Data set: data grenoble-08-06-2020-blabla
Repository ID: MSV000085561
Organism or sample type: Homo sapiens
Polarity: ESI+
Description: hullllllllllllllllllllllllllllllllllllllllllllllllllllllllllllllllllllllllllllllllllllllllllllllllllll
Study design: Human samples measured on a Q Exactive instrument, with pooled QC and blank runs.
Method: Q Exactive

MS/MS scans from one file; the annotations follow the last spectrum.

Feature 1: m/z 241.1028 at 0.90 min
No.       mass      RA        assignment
1         61.0404   999
2         74.0064   56
3         74.0243   118       C2H4NO2+ loss of C5H13NO5
4         93.0370   90
5         112.8959  59
6         114.8933  89
7         120.0115  177
8         120.9663  251
9         122.0270  91
10        151.9833  212
Feature 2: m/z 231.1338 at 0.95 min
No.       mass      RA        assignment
1         70.0658   400       C4H8N+ loss of C6H11NO4
2         116.0708  999       C5H10NO2+ loss of C5H9NO2
3         118.0863  210       C5H12NO2+ loss of C5H7NO2
Feature 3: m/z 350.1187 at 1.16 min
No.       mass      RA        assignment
1         56.0503   118       C3H6N+
2         86.0606   184       C4H8NO+
3         88.0398   155       C3H6NO2+
4         102.0553  149       C4H8NO2+
5         114.0551  176       C5H8NO2+
6         130.0499  441       C5H8NO3+
7         132.0655  634       C5H10NO3+
8         160.0603  547       C6H10NO4+ loss of C6H10N2O5
9         217.0816  307
10        350.1188  999       precursor
Feature 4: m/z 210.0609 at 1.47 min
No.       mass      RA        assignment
1         68.9978   61        C3HO2+ loss of C3H11NO5
2         84.0450   62
3         111.0080  64        C5H3O3+ loss of CH9NO4
4         129.0184  999       C5H5O4+ loss of CH7NO3
5         139.0026  273
6         147.0287  701       C5H7O5+ loss of CH5NO2
7         157.0133  448       C6H5O5+ loss of 2 H2O + NH3
8         164.1073  102
9         169.0356  96        C4H9O7+ loss of C2H3N
10        175.0237  242       C6H7O6+ loss of H2O + NH3
Feature 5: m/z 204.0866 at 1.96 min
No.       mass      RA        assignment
1         60.0452   839       C2H6NO+ loss of C6H8O4
2         60.0816   166       C3H10N+ loss of C5H4O5
3         85.0290   999       C4H5O2+ loss of C4H9NO3
4         145.0496  131       C6H9O4+ loss of C2H5NO
5         204.0866  155       precursor
Feature 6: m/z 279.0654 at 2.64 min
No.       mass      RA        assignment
1         67.0548   161
2         81.0705   203
3         95.0859   186
4         147.0231  999
5         149.0236  353       C8H5O3+ loss of C9H6O
6         165.0336  628
7         205.0649  280       C15H9O+ loss of C2H2O3
8         215.0490  208
9         233.0599  919       C16H9O2+ loss of CH2O2
10        251.0702  427       C16H11O3+ loss of CO
Feature 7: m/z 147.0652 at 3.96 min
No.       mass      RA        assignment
1         56.9427   58
2         59.0500   448       C3H7O+ loss of C3H4O3
3         69.0341   144       C4H5O+ loss of C2H6O3
4         72.0814   69
5         72.9375   69
6         90.9483   91
7         101.0601  999       C5H9O2+ loss of CH2O2
8         111.0443  247       C6H7O2+ loss of 2 H2O
9         119.0690  52
Feature 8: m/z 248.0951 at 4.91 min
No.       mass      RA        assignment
1         79.0549   270       C6H7+ loss of C4H11NO4S
2         83.0497   220       C5H7O+ loss of C5H11NO3S
3         95.0497   94        C6H7O+ loss of C4H11NO3S
4         107.0495  879       C7H7O+ loss of C3H11NO3S
5         125.0600  143       C7H9O2+ loss of C3H9NO2S
6         135.0441  334       C8H7O2+ loss of C2H11NO2S
7         153.0546  197       C8H9O3+ loss of C2H9NOS
8         171.0650  415       C8H11O4+ loss of C2H7NS
9         231.0684  999       C10H15O4S+ loss of NH3
10        248.0948  228       precursor
Feature 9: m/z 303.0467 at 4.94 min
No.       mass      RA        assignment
1         109.0526  106       C6H7NO+•
2         120.0117  132       C3H6NO2S+ loss of C8H9NO2S
3         140.0164  859       C6H6NOS+ loss of C5H9NO3S
4         142.0322  160       C6H8NOS+ loss of C5H7NO3S
5         171.9884  930       C6H6NOS2+ loss of C5H9NO3
6         182.0272  108       C8H8NO2S+ loss of C3H7NO2S
7         184.0426  924       C8H10NO2S+ loss of C3H5NO2S
8         213.9989  606       C8H8NO2S2+ loss of C3H7NO2
9         257.0409  318
10        303.0465  999       precursor
Feature 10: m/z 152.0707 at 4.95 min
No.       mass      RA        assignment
1         91.0547   596       C7H7+ loss of CH3NO2
2         110.0603  936       C6H8NO+ loss of C2H2O
3         152.0705  999       precursor
Feature 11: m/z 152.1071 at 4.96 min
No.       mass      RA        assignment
1         91.0547   999       C7H7+ loss of C2H7NO
2         110.0603  681       C6H8NO+ loss of C3H6
3         152.1067  185       precursor
Feature 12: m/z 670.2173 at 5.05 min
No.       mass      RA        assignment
1         118.0653  59        C8H8N+
2         144.0809  90        C10H10N+
3         146.0600  423       C9H8NO+
4         159.0917  59        C10H11N2+
5         188.0706  999
6         205.0971  791
7         409.1865  156
8         466.1289  74
Feature 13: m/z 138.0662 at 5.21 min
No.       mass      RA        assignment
1         56.0503   58        C3H6N+ loss of C3H2N2O
2         56.9655   60
3         69.0455   150       C3H5N2+ loss of C3H3NO
4         83.0610   152       C4H7N2+ loss of C2HNO
5         110.0602  169
6         110.0716  495       C5H8N3+ loss of CO
7         120.0444  125
8         123.0430  83        C5H5N3O+•
9         126.0554  57
10        138.0662  999       precursor
Feature 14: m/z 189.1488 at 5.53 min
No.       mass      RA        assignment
1         71.0497   136       C4H7O+ loss of C6H14O2
2         81.0705   404       C6H9+ loss of C4H12O3
3         93.0704   528       C7H9+ loss of C3H12O3
4         107.0859  490       C8H11+ loss of C2H10O3
5         109.1018  148       C8H13+ loss of C2H8O3
6         135.1171  441       C10H15+ loss of 3 H2O
7         147.0633  162
8         148.0180  143
9         153.1274  999       C10H17O+ loss of 2 H2O
10        166.0294  325
Feature 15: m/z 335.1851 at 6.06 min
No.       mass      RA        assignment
1         81.0704   91        C6H9+
2         123.1171  91        C9H15+
3         151.0752  75        C9H11O2+ loss of C10H16O3
4         151.1119  80        C10H15O+ loss of C9H12O4
5         154.0622  80
6         169.0856  56        C9H13O3+ loss of C10H14O2
7         197.0807  999       C10H13O4+ loss of C9H14O
8         209.0806  64        C11H13O4+ loss of C8H14O
9         237.1116  128
10        335.1857  148       precursor
Feature 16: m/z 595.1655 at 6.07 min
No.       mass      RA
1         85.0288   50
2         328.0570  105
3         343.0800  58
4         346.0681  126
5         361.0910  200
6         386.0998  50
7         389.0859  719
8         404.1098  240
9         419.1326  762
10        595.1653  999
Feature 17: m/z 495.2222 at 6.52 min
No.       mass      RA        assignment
1         137.0960  106       C9H13O+
2         149.0960  105       C10H13O+
3         165.0909  999       C10H13O2+
4         177.0908  92        C11H13O2+
5         203.1064  321       C13H15O2+
6         283.1686  129
7         301.1794  179
8         319.1899  486
9         477.2114  508
10        495.2217  422       precursor
Feature 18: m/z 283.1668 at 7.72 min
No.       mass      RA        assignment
1         55.0550   460       C4H7+
2         57.0707   76        C4H9+
3         98.9846   999       H4O4P+ loss of C12H24O
4         153.0310  967       C4H10O4P+ loss of C8H18O
5         155.0468  81        C4H12O4P+ loss of C8H16O
6         171.0416  148       C4H12O5P+ loss of C8H16
7         209.0936  149       C8H18O4P+ loss of C4H10O
8         227.1048  94        C8H20O5P+ loss of C4H8
9         259.8940  59
10        265.1559  65
Feature 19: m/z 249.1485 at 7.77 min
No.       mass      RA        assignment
1         81.0704   225       C6H9+ loss of C9H12O3
2         91.0548   163       C7H7+ loss of C8H14O3
3         93.0704   999       C7H9+ loss of C8H12O3
4         95.0859   208       C7H11+ loss of C8H10O3
5         107.0859  310       C8H11+ loss of C7H10O3
6         119.0857  215       C9H11+ loss of C6H10O3
7         121.0650  406       C8H9O+ loss of C7H12O2
8         121.1013  651       C9H13+ loss of C6H8O3
9         163.1480  161
10        175.1480  165
Feature 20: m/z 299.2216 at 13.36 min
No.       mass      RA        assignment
1         57.0708   176       C4H9+
2         71.0863   323       C5H11+
3         81.0705   930       C6H9+
4         85.1018   211       C6H13+
5         109.0652  290       C7H9O+ loss of C10H22O3
6         127.0756  170       C7H11O2+ loss of C10H20O2
7         155.0702  999       C8H11O3+ loss of C9H20O
8         173.0814  48        C8H13O4+ loss of C9H18
9         281.2104  41
Feature 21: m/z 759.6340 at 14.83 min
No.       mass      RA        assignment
1         60.0816   81        C3H10N+
2         71.0736   42
3         86.0970   357       C5H12N+
4         87.1002   43
5         124.9999  246       C2H6O4P+
6         184.0733  999       C5H15NO4P+
7         185.0768  135

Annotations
1 (241.1028): Ion formula C7H17N2O7+; adduct and structure open. Another ion of the same compound would help confirm this. Confidence 0.97.
2 (231.1338): Ion formula C10H19N2O4+; adduct and structure open. Likely class: Carboxylic acids and derivatives.
3 (350.1187): C12H20N3O9+; most likely C12H19N3O9 as [M+H]+. No structure assigned. Likely class: Carboxylic acids and derivatives.
Ranked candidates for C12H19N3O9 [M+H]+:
O=C(O)CNC(=O)CN(CCN(CC(=O)O)CC(=O)O)CC(=O)O (in silico) 0.22
something else 0.78
4 (210.0609): Ion formula C6H12NO7+; adduct and structure open. Likely class: Carboxylic acids and derivatives. Confidence 1.00.
5 (204.0866): Ion formula C8H14NO5+; adduct and structure open.
6 (279.0654): The ion is best explained as C17H11O4+.
7 (147.0652): C6H11O4+; most likely C6H10O4 as [M+H]+. No structure assigned. Confidence 1.00.
Ranked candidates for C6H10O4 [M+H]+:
adipic acid, O=C(O)CCCCC(=O)O 0.23
3-Methylglutaric acid, CC(CC(=O)O)CC(=O)O 0.07
2-Methylglutaric acid, CC(CCC(=O)O)C(=O)O 0.05
3-hydroxy-3-methyl-4-oxopentanoic acid, CC(=O)C(C)(O)CC(=O)O 0.03
something else 0.62
8 (248.0951): Ion formula C10H18NO4S+; adduct and structure open.
9 (303.0467): C11H15N2O4S2+; most likely C11H14N2O4S2 as [M+H]+. No structure assigned. Likely class: Carboxylic acids and derivatives. Confidence 0.97.
Ranked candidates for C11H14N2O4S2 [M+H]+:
CC(=O)Nc1ccc(O)cc1SSCC(N)C(=O)O (in silico) 0.11
CC(=O)Nc1ccc(O)c(SSCC(N)C(=O)O)c1 (in silico) 0.09
something else 0.80
10 (152.0707): Ion formula C8H10NO2+; adduct and structure open. May be an in-source fragment. Confidence 1.00.
11 (152.1071): C9H14NO+; most likely C9H13NO as [M+H]+. No structure assigned. Likely class: Benzene and substituted derivatives.
12 (670.2173): Formula C29H29F2N9O8 ([M+H]+), rings plus double bonds: 19. No structure assigned.
13 (138.0662): Ion formula C6H8N3O+; adduct and structure open. Confidence 0.99.
14 (189.1488): C10H21O3+; most likely C10H20O3 as [M+H]+. No structure assigned.
Ranked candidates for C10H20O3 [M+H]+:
p-Menthane-1,2,8-triol, CC(C)(O)C1CCC(C)(O)C(O)C1 0.04
2,6-Dimethyl-7-octene-2,3,6-triol, C=CC(C)(O)CCC(O)C(C)(C)O 0.04
p-menthane-2,8,9-triol, CC1CCC(C(C)(O)CO)CC1O 0.03
something else 0.89
15 (335.1851): Ion formula C19H27O5+; adduct and structure open. Likely class: Prenol lipids.
16 (595.1655): Not annotated.
17 (495.2222): Ion formula C25H35O10+; adduct and structure open.
18 (283.1668): C12H28O5P+; most likely C12H27O5P as [M+H]+. No structure assigned. Likely class: Organic phosphoric acids and derivatives.
Ranked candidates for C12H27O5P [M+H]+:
dibutyl 3-hydroxybutyl phosphate, CCCCOP(=O)(OCCCC)OCCC(C)O 0.07
CCCCOP(=O)(OCCCC)OCC(O)CC (in silico) 0.04
something else 0.89
19 (249.1485): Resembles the [M+H]+ spectrum of Allethrin (C=CCC1=C(C)C(OC(=O)C2C(C=C(C)C)C2(C)C)CC1=O, m/z 303.1955); the precursor differs by -C4H6. So [M+H]+ of C15H20O3. The link is tentative.
20 (299.2216): C17H31O4+; most likely C17H30O4 as [M+H]+. No structure assigned.
Ranked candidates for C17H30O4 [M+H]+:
2-(7-methyloctoxycarbonyl)cyclohexane-1-carboxylic acid, CC(C)CCCCCCOC(=O)C1CCCCC1C(=O)O (in silico) 0.07
Mono-isononyl-cyclohexane-1,2-dicarboxylate, CCCCC(C)CCCOC(=O)C1CCCCC1C(=O)O 0.05
something else 0.88
21 (759.6340): Lipid SM 38:1;O2 (C43H87N2O6P, [M+H]+); chains and positions are not fixed.
